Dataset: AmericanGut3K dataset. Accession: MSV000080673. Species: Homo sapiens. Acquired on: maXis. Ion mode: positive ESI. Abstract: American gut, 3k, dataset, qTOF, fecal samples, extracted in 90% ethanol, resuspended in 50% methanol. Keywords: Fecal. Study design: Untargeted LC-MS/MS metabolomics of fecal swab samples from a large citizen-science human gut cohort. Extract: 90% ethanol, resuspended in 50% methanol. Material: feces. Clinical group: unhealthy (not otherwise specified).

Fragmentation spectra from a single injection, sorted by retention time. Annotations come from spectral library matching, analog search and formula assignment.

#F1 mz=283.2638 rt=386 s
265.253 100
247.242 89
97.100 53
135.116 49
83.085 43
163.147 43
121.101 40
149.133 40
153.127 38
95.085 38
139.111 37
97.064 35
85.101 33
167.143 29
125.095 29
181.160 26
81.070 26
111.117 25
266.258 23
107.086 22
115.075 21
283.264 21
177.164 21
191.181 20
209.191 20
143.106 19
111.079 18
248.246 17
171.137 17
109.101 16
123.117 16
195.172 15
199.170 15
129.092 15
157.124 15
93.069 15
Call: The ion is C18H35O2+. Estimated probability 1.00.
Peaks: 283.264 = precursor; 265.253 = C18H33O+ (loss of H2O); 247.242 = C18H31+ (loss of 2 H2O); 171.137 = C10H19O2+; 167.143 = C11H19O+; 153.127 = C10H17O+; 149.133 = C11H17+; 143.106 = C8H15O2+; 139.111 = C9H15O+; 135.116 = C10H15+; 129.092 = C7H13O2+; 125.095 = C8H13O+; 123.117 = C9H15+; 121.101 = C9H13+; 115.075 = C6H11O2+; 111.117 = C8H15+; 109.101 = C8H13+; 107.086 = C8H11+; 97.100 = C7H13+; 97.064 = C6H9O+; 95.085 = C7H11+; 93.069 = C7H9+; 85.101 = C6H13+; 83.085 = C6H11+; 81.070 = C6H9+

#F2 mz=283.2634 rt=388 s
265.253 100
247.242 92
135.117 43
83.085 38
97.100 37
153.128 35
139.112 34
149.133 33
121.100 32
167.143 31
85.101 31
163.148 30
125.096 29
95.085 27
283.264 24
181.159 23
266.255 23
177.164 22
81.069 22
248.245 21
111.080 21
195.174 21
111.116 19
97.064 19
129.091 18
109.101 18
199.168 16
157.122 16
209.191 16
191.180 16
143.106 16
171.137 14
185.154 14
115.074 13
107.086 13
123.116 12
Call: The ion is C18H35O2+. Estimated probability 1.00.
Peaks: 283.264 = precursor; 265.253 = C18H33O+ (loss of H2O); 247.242 = C18H31+ (loss of 2 H2O); 209.191 = C14H25O+ (loss of C4H10O); 199.168 = C12H23O2+ (loss of C6H12); 195.174 = C13H23O+ (loss of C5H12O); 185.154 = C11H21O2+ (loss of C7H14); 181.159 = C12H21O+; 171.137 = C10H19O2+; 167.143 = C11H19O+; 157.122 = C9H17O2+; 153.128 = C10H17O+; 149.133 = C11H17+; 143.106 = C8H15O2+; 139.112 = C9H15O+; 135.117 = C10H15+; 129.091 = C7H13O2+; 125.096 = C8H13O+; 123.116 = C9H15+; 121.100 = C9H13+; 115.074 = C6H11O2+; 111.116 = C8H15+; 111.080 = C7H11O+; 109.101 = C8H13+; 107.086 = C8H11+; 97.100 = C7H13+; 97.064 = C6H9O+; 95.085 = C7H11+; 85.101 = C6H13+; 83.085 = C6H11+; 81.069 = C6H9+

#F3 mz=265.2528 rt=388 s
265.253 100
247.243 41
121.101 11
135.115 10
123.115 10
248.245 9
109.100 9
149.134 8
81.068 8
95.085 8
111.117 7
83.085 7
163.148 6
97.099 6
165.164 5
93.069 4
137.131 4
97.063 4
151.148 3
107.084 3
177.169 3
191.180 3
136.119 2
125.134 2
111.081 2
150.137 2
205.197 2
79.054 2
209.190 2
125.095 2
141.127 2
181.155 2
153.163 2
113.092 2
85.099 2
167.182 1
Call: The ion is C18H33O+. Estimated probability 1.00.
Peaks: 265.253 = precursor; 247.243 = C18H31+ (loss of H2O); 209.190 = C14H25O+ (loss of C4H8); 191.180 = C14H23+ (loss of C4H10O); 165.164 = C12H21+; 163.148 = C12H19+; 151.148 = C11H19+; 141.127 = C9H17O+; 125.095 = C8H13O+; 121.101 = C9H13+; 111.117 = C8H15+; 111.081 = C7H11O+; 109.100 = C8H13+; 107.084 = C8H11+; 95.085 = C7H11+; 93.069 = C7H9+; 83.085 = C6H11+; 79.054 = C6H7+

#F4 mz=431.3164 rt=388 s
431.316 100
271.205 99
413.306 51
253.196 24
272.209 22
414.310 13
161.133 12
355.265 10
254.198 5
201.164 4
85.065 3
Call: Ion C27H43O4+, likely [M+H]+ of C27H42O4; structure open. Likely class: Steroids and steroid derivatives. Estimated probability 0.96.
Peaks: 431.316 = precursor; 413.306 = C27H41O3+ (loss of H2O); 271.205 = C19H27O+; 253.196 = C19H25+; 201.164 = C15H21+; 161.133 = C12H17+

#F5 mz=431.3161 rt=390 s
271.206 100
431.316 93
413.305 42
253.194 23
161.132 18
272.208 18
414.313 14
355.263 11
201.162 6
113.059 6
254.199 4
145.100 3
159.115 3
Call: The ion is C27H43O4+. Likely class: Steroids and steroid derivatives. Estimated probability 1.00.
Peaks: 431.316 = precursor; 414.313 = C27H42O3+•; 413.305 = C27H41O3+ (loss of H2O); 355.263 = C24H35O2+ (loss of C3H8O2); 271.206 = C19H27O+; 253.194 = C19H25+; 161.132 = C12H17+; 113.059 = C6H9O2+

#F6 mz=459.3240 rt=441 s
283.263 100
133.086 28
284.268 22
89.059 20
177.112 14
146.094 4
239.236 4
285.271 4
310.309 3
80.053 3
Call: The ion is C30H44NaO2+. Another ion of the same compound would help confirm this. Estimated probability 0.91.
Peaks: 283.263 = C18H35O2+

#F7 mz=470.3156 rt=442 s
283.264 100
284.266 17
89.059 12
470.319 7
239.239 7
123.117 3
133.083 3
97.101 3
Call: No confident match or formula.

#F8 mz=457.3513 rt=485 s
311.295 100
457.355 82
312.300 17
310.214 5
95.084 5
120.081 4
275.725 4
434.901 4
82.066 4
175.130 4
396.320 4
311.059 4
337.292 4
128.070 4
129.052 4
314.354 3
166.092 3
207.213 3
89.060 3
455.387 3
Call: Unknown.

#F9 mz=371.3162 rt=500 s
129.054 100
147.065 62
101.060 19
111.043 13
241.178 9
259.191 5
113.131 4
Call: [M+H]+, C22H42O4, CCCCC(CC)COC(=O)CCCCC(=O)OCC(CC)CCCC, Di(2-ethylhexyl) adipate [level 2] Regioisomers cannot be ruled out by MS2.
Peaks: 147.065 = C6H11O4+; 129.054 = C6H9O3+; 111.043 = C6H7O2+; 101.060 = C5H9O2+

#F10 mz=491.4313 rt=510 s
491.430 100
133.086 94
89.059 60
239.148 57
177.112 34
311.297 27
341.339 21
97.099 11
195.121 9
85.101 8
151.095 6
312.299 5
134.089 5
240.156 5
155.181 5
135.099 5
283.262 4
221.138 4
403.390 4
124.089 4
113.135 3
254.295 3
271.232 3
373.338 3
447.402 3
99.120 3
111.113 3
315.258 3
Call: Ion C28H59O6+, likely [M+H]+ of C28H58O6; structure open. Likely class: Organooxygen compounds. Estimated probability 0.95.
Candidates for C28H58O6 [M+H]+, with the chance of each: 2-[2-[2-[2-(2-octadecoxyethoxy)ethoxy]ethoxy]ethoxy]ethanol, CCCCCCCCCCCCCCCCCCOCCOCCOCCOCCOCCO, p=46%; none of these, p=54%
Peaks: 491.430 = precursor; 85.101 = C6H13+

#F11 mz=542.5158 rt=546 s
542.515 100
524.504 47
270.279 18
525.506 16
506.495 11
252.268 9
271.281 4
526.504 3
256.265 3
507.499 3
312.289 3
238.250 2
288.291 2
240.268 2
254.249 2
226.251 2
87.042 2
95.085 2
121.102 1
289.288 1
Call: Ion C33H68NO4+, likely [M+H]+ of C33H67NO4; structure open. Estimated probability 0.96.
Peaks: 542.515 = precursor; 524.504 = C33H66NO3+ (loss of H2O); 312.289 = C19H38NO2+; 270.279 = C17H36NO+; 252.268 = C17H34N+; 240.268 = C16H34N+

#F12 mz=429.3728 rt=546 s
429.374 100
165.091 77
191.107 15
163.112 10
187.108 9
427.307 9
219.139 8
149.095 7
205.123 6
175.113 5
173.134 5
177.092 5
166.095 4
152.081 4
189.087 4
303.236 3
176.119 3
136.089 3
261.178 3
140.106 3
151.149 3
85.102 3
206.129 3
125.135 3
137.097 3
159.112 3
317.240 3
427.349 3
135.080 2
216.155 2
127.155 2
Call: The ion is C29H49O2+. Estimated probability 0.99.
Peaks: 429.374 = precursor; 191.107 = C12H15O2+; 165.091 = C10H13O2+; 163.112 = C11H15O+
